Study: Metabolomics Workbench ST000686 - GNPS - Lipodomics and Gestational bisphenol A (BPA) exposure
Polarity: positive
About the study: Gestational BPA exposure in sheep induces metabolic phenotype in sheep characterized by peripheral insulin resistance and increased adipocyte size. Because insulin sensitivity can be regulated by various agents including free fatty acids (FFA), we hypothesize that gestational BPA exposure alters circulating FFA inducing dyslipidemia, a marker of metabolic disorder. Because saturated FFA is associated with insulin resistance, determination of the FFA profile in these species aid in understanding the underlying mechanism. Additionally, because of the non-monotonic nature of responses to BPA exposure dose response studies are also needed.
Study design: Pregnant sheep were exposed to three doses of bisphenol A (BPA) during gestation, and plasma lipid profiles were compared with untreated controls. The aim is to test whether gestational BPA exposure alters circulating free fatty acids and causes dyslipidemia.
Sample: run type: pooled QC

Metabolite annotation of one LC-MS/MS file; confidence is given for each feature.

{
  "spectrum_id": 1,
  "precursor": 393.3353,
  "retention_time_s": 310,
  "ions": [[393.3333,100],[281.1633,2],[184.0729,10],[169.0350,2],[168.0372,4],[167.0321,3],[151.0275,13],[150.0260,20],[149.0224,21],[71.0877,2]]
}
Unassigned.

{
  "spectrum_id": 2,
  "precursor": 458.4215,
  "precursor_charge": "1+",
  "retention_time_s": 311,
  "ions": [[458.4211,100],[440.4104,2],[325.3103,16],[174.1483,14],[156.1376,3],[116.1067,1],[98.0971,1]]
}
C27H56NO4+; most likely C27H55NO4 as [M+H]+. No structure assigned. Likely class: Fatty Acyls.
Candidates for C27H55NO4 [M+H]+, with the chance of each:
  CCCCCCCCCCCCCCCCCC(=O)OC(C)CN(CC(C)O)CC(C)O (in silico) 10%
  something else 90%
Peaks:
  458.4211: C27H56NO4+ (precursor)
  440.4104: C27H54NO3+ loss of H2O
  325.3103: C21H41O2+
  174.1483: C9H20NO2+
  156.1376: C9H18NO+
  98.0971: C6H12N+

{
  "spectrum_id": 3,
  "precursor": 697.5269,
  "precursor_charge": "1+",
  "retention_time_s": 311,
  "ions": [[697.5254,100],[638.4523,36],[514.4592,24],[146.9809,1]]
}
[M+Na]+ of SM 32:1;O2, C37H75N2O6P.
Peaks:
  697.5254: C37H75N2NaO6P+ (precursor)
  638.4523: C34H66NNaO6P+ loss of C3H9N

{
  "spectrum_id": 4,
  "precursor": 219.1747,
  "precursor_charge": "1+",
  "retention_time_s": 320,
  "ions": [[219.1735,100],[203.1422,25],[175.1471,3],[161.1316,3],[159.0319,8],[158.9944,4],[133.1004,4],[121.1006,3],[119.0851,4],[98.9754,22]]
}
Composition C15H23O+; not identified further.
Candidates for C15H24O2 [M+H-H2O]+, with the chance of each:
  3,5-Di-tert-butyl-4-hydroxybenzyl alcohol, CC(C)(C)c1cc(CO)cc(C(C)(C)C)c1O 30%
  something else 70%
Peaks:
  219.1735: C15H23O+ (precursor)
  203.1422: C14H19O+ loss of CH4
  175.1471: C13H19+ loss of C2H4O
  161.1316: C12H17+ loss of C3H6O
  133.1004: C10H13+ loss of C5H10O
  121.1006: C9H13+ loss of C6H10O
  119.0851: C9H11+

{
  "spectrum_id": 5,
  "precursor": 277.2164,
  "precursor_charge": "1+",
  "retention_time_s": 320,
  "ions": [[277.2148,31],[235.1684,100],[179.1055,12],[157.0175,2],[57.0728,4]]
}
C18H29O2+; most likely C18H28O2 as [M+H]+. No structure assigned.
Peaks:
  277.2148: C18H29O2+ (precursor)
  235.1684: C15H23O2+ loss of C3H6
  179.1055: C11H15O2+ loss of C7H14

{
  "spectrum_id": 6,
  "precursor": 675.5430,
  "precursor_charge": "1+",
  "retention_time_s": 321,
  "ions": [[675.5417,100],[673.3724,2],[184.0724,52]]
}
Level 3: SM 32:1;O2 | C37H75N2O6P | [M+H]+. Only the total of carbons and double bonds is known.
Peaks:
  675.5417: C37H76N2O6P+ (precursor)
  184.0724: C5H15NO4P+

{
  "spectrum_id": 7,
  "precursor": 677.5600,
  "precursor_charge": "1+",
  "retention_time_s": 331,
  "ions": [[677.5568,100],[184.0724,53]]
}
sphingomyelin; SM 32:0;O2; C37H77N2O6P; [M+H]+. Only the total of carbons and double bonds is known.
Peaks:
  677.5568: C37H78N2O6P+ (precursor)
  184.0724: C5H15NO4P+

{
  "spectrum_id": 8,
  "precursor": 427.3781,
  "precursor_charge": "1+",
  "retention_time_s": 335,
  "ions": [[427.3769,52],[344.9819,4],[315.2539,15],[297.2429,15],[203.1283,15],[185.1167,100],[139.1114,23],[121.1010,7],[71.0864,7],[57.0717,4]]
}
Level 3: related to the [M+H]+ ion of Bis(2-ethylhexyl) nonanedioate, CCCCC(CC)COC(=O)CCCCCCCC(=O)OCC(CC)CCCC, with +CH2 (+14.0157 Da). Likely C26H50O4, observed as [M+H]+. The link is tentative.
Peaks:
  427.3769: C26H51O4+ (precursor)
  185.1167: C10H17O3+
  139.1114: C9H15O+
  121.1010: C9H13+
  71.0864: C5H11+

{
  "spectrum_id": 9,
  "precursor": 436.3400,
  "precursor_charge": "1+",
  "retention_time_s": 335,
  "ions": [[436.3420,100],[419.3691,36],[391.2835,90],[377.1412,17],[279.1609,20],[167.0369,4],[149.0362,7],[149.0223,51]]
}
C26H46NO4+; most likely C26H42O4 as [M+NH4]+. No structure assigned. Likely class: Benzene and substituted derivatives.
Peaks:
  436.3420: C26H46NO4+ (precursor)
  391.2835: C24H39O4+ loss of C2H7N
  279.1609: C16H23O4+
  149.0223: C8H5O3+

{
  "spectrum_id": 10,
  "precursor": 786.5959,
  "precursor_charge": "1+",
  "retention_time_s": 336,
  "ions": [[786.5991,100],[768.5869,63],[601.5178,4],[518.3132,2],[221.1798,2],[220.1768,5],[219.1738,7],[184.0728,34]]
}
Composition C44H85NO8P+; not identified further.
Peaks:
  786.5991: C44H85NO8P+ (precursor)
  768.5869: C44H83NO7P+ loss of H2O
  601.5178: C39H69O4+
  219.1738: C15H23O+
  184.0728: C5H15NO4P+

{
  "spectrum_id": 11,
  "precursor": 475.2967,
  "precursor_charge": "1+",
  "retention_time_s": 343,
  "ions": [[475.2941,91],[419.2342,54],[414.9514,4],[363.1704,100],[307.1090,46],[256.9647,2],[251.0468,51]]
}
C28H44O4P+; most likely C28H43O4P as [M+H]+. No structure assigned. Likely class: Organic phosphoric acids and derivatives.
Candidates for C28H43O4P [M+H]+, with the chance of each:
  bis(2,4-ditert-butylphenyl) hydrogen phosphate, CC(C)(C)c1ccc(OP(=O)(O)Oc2ccc(C(C)(C)C)cc2C(C)(C)C)c(C(C)(C)C)c1 41%
  something else 59%
Peaks:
  475.2941: C28H44O4P+ (precursor)
  419.2342: C24H36O4P+ loss of C4H8
  363.1704: C20H28O4P+
  307.1090: C16H20O4P+
  251.0468: C12H12O4P+

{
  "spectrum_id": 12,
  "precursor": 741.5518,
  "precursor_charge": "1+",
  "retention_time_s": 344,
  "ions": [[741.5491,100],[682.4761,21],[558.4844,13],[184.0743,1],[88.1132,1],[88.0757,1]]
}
C39H79N2NaO7P+; most likely C39H79N2O7P as [M+Na]+. No structure assigned. Likely class: Sphingolipids.
Peaks:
  741.5491: C39H79N2NaO7P+ (precursor)
  682.4761: C36H70NNaO7P+ loss of C3H9N

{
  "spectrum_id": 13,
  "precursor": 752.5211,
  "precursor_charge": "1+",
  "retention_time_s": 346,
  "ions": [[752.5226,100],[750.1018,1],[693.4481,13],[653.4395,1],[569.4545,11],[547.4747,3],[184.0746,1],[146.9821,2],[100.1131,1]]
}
C40H76NNaO8P+; most likely C40H76NO8P as [M+Na]+. No structure assigned. Likely class: Glycerophospholipids.
Peaks:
  752.5226: C40H76NNaO8P+ (precursor)
  693.4481: C37H67NaO8P+ loss of C3H9N
  146.9821: C2H5NaO4P+
  100.1131: C6H14N+

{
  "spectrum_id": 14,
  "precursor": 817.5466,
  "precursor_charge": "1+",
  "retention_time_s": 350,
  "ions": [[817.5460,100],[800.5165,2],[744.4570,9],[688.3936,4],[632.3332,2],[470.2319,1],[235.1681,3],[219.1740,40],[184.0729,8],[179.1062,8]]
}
Composition C48H73N4O7+; not identified further. Likely class: Benzene and substituted derivatives.
Candidates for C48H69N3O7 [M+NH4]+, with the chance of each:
  CC(C)(C)c1cc(Cn2c(=O)n(Cc3cc(C(C)(C)C)c(O)c(C(C)(C)C)c3)c(=O)n(Cc3cc(C(C)(C)C)c(O)c(C(C)(C)CO)c3)c2=O)cc(C(C)(C)C)c1O (in silico) 8%
  CC(C)(C)c1cc(Cn2c(=O)n(Cc3cc(C(C)(C)C)c(O)c(C(C)(C)C)c3)c(=O)n(Cc3cc(C(C)(C)C)c(O)c(C(C)(C)C)c3O)c2=O)cc(C(C)(C)C)c1O (in silico) 6%
  something else 86%
Peaks:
  817.5460: C48H73N4O7+ (precursor)
  800.5165: C48H70N3O7+ loss of NH3
  744.4570: C44H62N3O7+ loss of C4H11N
  688.3936: C40H54N3O7+
  632.3332: C36H46N3O7+
  219.1740: C15H23O+
  179.1062: C11H15O2+

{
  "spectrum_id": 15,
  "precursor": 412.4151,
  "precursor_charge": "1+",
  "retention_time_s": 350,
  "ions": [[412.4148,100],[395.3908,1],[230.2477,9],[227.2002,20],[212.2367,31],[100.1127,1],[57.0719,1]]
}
C26H54NO2+; most likely C26H53NO2 as [M+H]+. No structure assigned.
Candidates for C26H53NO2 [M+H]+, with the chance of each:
  CCCCCCCCCCCCNCCOC(=O)CCCCCCCCCCC (in silico) 14%
  something else 86%
Peaks:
  412.4148: C26H54NO2+ (precursor)
  230.2477: C14H32NO+
  227.2002: C14H27O2+
  212.2367: C14H30N+

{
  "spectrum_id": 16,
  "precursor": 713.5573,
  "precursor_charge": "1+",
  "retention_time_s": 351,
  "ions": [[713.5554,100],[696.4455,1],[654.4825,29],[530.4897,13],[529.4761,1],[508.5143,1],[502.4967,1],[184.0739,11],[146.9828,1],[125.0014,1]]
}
C38H79N2NaO6P+; most likely C38H79N2O6P as [M+Na]+. No structure assigned. Likely class: Sphingolipids.
Peaks:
  713.5554: C38H79N2NaO6P+ (precursor)
  654.4825: C35H70NNaO6P+ loss of C3H9N

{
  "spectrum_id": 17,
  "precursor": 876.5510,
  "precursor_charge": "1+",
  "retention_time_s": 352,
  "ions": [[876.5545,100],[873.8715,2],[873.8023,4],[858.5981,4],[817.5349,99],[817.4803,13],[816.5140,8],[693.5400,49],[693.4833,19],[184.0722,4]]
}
C50H80NNaO8P+; most likely C50H80NO8P as [M+Na]+. No structure assigned. Likely class: Glycerophospholipids.
Peaks:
  876.5545: C50H80NNaO8P+ (precursor)
  817.4803: C47H71NaO8P+ loss of C3H9N

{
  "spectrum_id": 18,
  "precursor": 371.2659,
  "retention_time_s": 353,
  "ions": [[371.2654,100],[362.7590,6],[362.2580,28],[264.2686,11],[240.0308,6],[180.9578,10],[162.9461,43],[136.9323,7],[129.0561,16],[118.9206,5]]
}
Unassigned.

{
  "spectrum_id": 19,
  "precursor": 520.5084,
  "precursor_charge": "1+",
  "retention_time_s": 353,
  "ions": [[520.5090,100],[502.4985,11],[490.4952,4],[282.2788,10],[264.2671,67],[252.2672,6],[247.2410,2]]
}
Composition C34H66NO2+; not identified further.
Peaks:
  520.5090: C34H66NO2+ (precursor)
  502.4985: C34H64NO+ loss of H2O
  490.4952: C33H64NO+ loss of CH2O
  282.2788: C18H36NO+
  264.2671: C18H34N+
  252.2672: C17H34N+

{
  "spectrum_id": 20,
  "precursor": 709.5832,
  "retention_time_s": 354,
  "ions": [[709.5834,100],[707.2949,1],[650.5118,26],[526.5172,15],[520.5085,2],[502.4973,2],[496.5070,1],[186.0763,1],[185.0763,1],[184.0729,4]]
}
No annotation.

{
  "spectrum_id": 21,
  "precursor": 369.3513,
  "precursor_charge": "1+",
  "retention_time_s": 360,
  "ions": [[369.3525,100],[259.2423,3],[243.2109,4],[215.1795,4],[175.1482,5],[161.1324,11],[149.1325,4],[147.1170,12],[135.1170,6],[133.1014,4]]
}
Composition C27H45+; not identified further. Likely class: Steroids and steroid derivatives.
Peaks:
  369.3525: C27H45+ (precursor)
  259.2423: C19H31+
  243.2109: C18H27+
  215.1795: C16H23+
  175.1482: C13H19+
  161.1324: C12H17+
  149.1325: C11H17+
  147.1170: C11H15+
  135.1170: C10H15+
  133.1014: C10H13+

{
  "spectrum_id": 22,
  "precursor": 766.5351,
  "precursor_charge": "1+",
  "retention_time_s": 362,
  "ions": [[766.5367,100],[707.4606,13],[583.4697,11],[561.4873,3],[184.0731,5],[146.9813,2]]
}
C41H78NNaO8P+; most likely C41H78NO8P as [M+Na]+. No structure assigned. Likely class: Glycerophospholipids.
Peaks:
  766.5367: C41H78NNaO8P+ (precursor)
  707.4606: C38H69NaO8P+ loss of C3H9N
  146.9813: C2H5NaO4P+

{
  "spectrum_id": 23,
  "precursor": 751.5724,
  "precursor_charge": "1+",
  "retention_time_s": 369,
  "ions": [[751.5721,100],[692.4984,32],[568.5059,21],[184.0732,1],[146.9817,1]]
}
[M+Na]+ of SM 36:2;O2, C41H81N2O6P.
Peaks:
  751.5721: C41H81N2NaO6P+ (precursor)
  692.4984: C38H72NNaO6P+ loss of C3H9N

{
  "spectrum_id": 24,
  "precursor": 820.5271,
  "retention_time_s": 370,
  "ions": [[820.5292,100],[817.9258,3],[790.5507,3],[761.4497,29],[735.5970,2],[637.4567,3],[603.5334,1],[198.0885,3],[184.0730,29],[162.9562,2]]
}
No annotation.

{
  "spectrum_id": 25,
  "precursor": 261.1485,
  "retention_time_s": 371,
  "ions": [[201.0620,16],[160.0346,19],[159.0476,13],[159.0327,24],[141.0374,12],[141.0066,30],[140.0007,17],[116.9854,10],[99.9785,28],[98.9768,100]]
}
Unknown.

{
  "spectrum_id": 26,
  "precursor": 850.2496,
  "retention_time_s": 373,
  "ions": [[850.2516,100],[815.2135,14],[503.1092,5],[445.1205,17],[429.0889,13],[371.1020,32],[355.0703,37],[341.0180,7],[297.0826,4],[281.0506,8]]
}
Unassigned.

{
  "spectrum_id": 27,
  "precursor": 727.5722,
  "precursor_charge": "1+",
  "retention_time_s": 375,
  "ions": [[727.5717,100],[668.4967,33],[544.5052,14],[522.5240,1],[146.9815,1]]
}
C39H81N2NaO6P+; most likely C39H81N2O6P as [M+Na]+. No structure assigned. Likely class: Sphingolipids.
Peaks:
  727.5717: C39H81N2NaO6P+ (precursor)
  668.4967: C36H72NNaO6P+ loss of C3H9N
  522.5240: C34H68NO2+

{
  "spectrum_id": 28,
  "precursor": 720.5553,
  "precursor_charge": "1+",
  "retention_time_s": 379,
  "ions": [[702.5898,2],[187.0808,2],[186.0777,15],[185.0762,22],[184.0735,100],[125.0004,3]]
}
[M+H]+ of PC 31:0, C39H78NO8P (rule-based lipid annotation).
Peaks:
  184.0735: C5H15NO4P+

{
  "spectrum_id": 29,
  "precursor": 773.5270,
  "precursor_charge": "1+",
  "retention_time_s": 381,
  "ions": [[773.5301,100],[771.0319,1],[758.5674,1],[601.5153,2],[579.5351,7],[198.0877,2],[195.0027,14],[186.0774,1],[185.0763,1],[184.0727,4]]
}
C40H79NaO10P+; most likely C40H79O10P as [M+Na]+. No structure assigned. Likely class: Glycerophospholipids.
Peaks:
  773.5301: C40H79NaO10P+ (precursor)
  195.0027: C3H9NaO6P+

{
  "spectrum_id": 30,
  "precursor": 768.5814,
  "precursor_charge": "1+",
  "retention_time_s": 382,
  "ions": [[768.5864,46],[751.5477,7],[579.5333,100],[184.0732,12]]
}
C40H83NO10P+; most likely C40H79O10P as [M+NH4]+. No structure assigned. Likely class: Glycerophospholipids.
Peaks:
  751.5477: C40H80O10P+ loss of NH3
  579.5333: C37H71O4+
  184.0732: C5H15NO4P+
